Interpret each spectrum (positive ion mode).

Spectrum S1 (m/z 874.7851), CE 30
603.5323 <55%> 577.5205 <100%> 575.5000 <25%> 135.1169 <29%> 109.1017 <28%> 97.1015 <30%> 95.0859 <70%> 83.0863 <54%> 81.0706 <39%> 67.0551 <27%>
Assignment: Peaks explained: 577.5205 C37H69O4+, 135.1169 C10H15+, 97.1015 C7H13+, 95.0859 C7H11+, 83.0863 C6H11+, 81.0706 C6H9+. Likely formula C55H100O6 ([M+NH4]+, ion C55H104NO6+). Likely class: Glycerolipids. Confidence 1.00. RT = 11.8 min

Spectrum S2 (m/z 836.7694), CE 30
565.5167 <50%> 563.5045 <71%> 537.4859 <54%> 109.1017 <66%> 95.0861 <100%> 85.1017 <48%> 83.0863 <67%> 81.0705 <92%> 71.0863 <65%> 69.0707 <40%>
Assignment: Fragments: 563.5045 C36H67O4+, 109.1017 C8H13+, 95.0861 C7H11+, 83.0863 C6H11+, 81.0705 C6H9+, 71.0863 C5H11+. Level 3: TG 49:1 | C52H98O6 | [M+NH4]+. RT = 11.8 min

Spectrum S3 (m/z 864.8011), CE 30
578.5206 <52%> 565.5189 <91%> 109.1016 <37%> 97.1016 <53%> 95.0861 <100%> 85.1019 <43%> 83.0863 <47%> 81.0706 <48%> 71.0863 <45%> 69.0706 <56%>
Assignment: Peaks explained: 97.1016 C7H13+, 95.0861 C7H11+, 69.0706 C5H9+. Best ion formula, uncertain: C54H106NO6+. RT = 11.9 min

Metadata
Source: Homo sapiens
Instrument: Thermo Q Exactive Orbitrap
Sample metadata: strain: mobilized peripheral blood CD34+ cells; material: cultured cells; chromatography: Reversed phase; ACQUITY UPLC HSS T3 (150 x 2.1mm,1.8um); group: mPB-CD34+
Title: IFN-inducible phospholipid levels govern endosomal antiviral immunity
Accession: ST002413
